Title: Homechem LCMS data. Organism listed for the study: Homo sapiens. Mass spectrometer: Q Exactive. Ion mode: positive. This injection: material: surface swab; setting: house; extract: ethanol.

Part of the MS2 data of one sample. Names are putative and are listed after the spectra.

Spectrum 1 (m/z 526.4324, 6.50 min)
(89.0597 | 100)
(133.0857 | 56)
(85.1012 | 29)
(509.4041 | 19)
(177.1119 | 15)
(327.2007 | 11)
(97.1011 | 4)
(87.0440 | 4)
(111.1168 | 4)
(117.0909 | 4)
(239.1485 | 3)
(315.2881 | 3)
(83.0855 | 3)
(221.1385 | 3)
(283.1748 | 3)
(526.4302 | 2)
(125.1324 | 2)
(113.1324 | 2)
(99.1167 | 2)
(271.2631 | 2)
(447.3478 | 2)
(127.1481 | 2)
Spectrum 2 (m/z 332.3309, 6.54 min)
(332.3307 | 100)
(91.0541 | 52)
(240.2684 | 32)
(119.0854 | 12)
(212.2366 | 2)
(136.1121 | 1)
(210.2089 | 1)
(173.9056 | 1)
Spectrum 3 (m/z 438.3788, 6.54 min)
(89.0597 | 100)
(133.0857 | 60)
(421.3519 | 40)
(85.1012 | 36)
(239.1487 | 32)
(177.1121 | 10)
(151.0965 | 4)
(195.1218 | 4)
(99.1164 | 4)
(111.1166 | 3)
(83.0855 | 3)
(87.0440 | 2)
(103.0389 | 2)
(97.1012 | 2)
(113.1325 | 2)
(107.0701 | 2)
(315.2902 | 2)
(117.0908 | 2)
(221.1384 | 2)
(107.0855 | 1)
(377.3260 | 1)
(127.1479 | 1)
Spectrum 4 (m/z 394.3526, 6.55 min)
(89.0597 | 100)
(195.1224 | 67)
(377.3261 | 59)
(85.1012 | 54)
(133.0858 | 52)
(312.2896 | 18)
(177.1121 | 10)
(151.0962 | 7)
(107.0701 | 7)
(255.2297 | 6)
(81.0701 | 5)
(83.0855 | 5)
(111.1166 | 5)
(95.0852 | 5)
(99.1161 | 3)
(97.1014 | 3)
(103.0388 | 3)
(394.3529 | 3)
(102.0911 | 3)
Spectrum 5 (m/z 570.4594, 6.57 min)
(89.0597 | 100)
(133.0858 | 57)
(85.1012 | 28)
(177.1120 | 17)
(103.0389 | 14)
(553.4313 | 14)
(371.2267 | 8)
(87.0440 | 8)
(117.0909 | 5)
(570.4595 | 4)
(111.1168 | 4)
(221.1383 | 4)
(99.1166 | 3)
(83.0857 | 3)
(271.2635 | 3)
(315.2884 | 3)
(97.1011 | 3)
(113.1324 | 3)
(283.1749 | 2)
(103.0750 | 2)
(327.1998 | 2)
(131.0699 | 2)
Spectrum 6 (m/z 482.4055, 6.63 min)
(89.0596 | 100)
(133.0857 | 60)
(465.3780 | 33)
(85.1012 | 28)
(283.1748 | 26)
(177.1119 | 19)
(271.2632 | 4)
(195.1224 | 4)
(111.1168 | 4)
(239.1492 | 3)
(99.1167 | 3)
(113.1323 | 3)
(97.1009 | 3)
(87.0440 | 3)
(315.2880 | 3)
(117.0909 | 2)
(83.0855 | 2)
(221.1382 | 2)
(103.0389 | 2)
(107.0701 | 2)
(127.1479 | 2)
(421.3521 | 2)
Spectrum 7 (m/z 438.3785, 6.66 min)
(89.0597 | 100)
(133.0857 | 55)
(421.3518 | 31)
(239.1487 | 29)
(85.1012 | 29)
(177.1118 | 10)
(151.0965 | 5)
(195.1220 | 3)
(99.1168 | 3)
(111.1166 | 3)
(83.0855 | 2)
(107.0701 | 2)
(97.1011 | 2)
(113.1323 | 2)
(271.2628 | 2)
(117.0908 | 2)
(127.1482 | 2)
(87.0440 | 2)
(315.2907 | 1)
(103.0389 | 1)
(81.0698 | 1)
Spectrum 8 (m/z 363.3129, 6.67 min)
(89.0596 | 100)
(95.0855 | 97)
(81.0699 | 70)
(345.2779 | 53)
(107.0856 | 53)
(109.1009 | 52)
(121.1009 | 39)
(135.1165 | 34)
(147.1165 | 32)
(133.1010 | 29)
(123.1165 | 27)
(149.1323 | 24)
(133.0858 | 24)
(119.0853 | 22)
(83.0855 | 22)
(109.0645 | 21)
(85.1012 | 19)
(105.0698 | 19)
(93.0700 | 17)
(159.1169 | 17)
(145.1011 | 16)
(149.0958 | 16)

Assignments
1 (526.4324): Likely formula C27H56O8 ([M+NH4]+, ion C27H60NO8+). Class: Organooxygen compounds. Confidence 0.96.
Peaks:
- 85.1012 C6H13+
- 87.0440 C4H7O2+
- 97.1011 C7H13+
- 327.2007 C14H31O8+
- 509.4041 C27H57O8+
- 526.4302 precursor
Ranked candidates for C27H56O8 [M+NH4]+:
- CCCCCCCCCCCCCOCCOCCOCCOCCOCCOCCOCCO (0.19)
- CCCCCCCCCCCC(C)OCCOCCOCCOCCOCCOCCOCCO (in silico) (0.10)
- not listed (0.71)
2 (332.3309): Ion formula C23H42N+; adduct and structure open. Class: Benzene and substituted derivatives. Confidence 1.00.
Peaks:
- 91.0541 C7H7+
- 119.0854 C9H11+
- 240.2684 C16H34N+
- 332.3307 precursor
3 (438.3788): Likely formula C23H48O6 ([M+NH4]+, ion C23H52NO6+). Class: Organooxygen compounds. Confidence 0.99.
Peaks:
- 85.1012 C6H13+
- 151.0965 C6H15O4+
- 239.1487 C10H23O6+
- 421.3519 C23H49O6+
Ranked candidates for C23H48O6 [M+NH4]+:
- 2-[2-[2-[2-(2-tridecoxyethoxy)ethoxy]ethoxy]ethoxy]ethanol, CCCCCCCCCCCCCOCCOCCOCCOCCOCCO (0.30)
- not listed (0.70)
4 (394.3526): Likely formula C21H44O5 ([M+NH4]+, ion C21H48NO5+). Class: Organooxygen compounds.
Peaks:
- 81.0701 C6H9+
- 83.0855 C6H11+
- 85.1012 C6H13+
- 95.0852 C7H11+
- 107.0701 C4H11O3+
- 111.1166 C8H15+
- 151.0962 C6H15O4+
- 195.1224 C8H19O5+
- 312.2896 C19H38NO2+
- 377.3261 C21H45O5+
- 394.3529 precursor
Ranked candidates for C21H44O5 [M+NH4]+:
- 2-[2-[2-(2-tridecoxyethoxy)ethoxy]ethoxy]ethanol, CCCCCCCCCCCCCOCCOCCOCCOCCO (0.39)
- 2-[2-[2-[2-(11-methyldodecoxy)ethoxy]ethoxy]ethoxy]ethanol, CC(C)CCCCCCCCCCOCCOCCOCCOCCO (0.11)
- CCCCCCCCCC(C)CCOCCOCCOCCOCCO (in silico) (0.03)
- not listed (0.47)
5 (570.4594): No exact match. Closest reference: Polidocanol, CCCCCCCCCCCCOCCOCCOCCOCCOCCOCCOCCOCCOCCO ([M+NH4]+ 600.4681), shifted by -30.0106 (-CH2O). So [M+NH4]+ of C29H60O9. The scaffold is a hypothesis.
Peaks:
- 83.0857 C6H11+
- 85.1012 C6H13+
- 87.0440 C4H7O2+
- 89.0597 C4H9O2+
- 97.1011 C7H13+
- 99.1166 C7H15+
- 103.0750 C5H11O2+
- 111.1168 C8H15+
- 113.1324 C8H17+
- 117.0909 C6H13O2+
- 131.0699 C6H11O3+
- 133.0858 C6H13O3+
- 177.1120 C8H17O4+
- 221.1383 C10H21O5+
- 271.2635 C17H35O2+
- 283.1749 C12H27O7+
- 327.1998 C14H31O8+
- 371.2267 C16H35O9+
- 553.4313 C29H61O9+
- 570.4595 precursor
6 (482.4055): Likely formula C25H52O7 ([M+NH4]+, ion C25H56NO7+). Class: Organooxygen compounds.
Peaks:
- 85.1012 C6H13+
- 195.1224 C8H19O5+
- 283.1748 C12H27O7+
- 465.3780 C25H53O7+
Ranked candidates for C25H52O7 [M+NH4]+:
- CCCCCCCCCCCCCOCCOCCOCCOCCOCCOCCO (0.30)
- CC(C)CCCCCCCCCCOCCOCCOCCOCCOCCOCCO (0.09)
- not listed (0.61)
7 (438.3785): Likely formula C23H48O6 ([M+NH4]+, ion C23H52NO6+). Class: Organooxygen compounds. Confidence 0.99.
Peaks:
- 85.1012 C6H13+
- 151.0965 C6H15O4+
- 239.1487 C10H23O6+
- 421.3518 C23H49O6+
Ranked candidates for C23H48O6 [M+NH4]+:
- 2-[2-[2-[2-(2-tridecoxyethoxy)ethoxy]ethoxy]ethoxy]ethanol, CCCCCCCCCCCCCOCCOCCOCCOCCOCCO (0.30)
- not listed (0.70)
8 (363.3129): Likely formula C20H42O5 ([M+H]+, ion C20H43O5+). Class: Organooxygen compounds. Confidence 0.91.
Peaks:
- 81.0699 C6H9+
- 83.0855 C6H11+
- 85.1012 C6H13+
- 93.0700 C7H9+
- 95.0855 C7H11+
- 105.0698 C8H9+
- 107.0856 C8H11+
- 109.0645 C7H9O+
- 109.1009 C8H13+
- 119.0853 C9H11+
- 123.1165 C9H15+
- 133.1010 C10H13+
- 135.1165 C10H15+
- 145.1011 C11H13+
- 147.1165 C11H15+
- 149.0958 C10H13O+
- 149.1323 C11H17+
- 159.1169 C12H15+
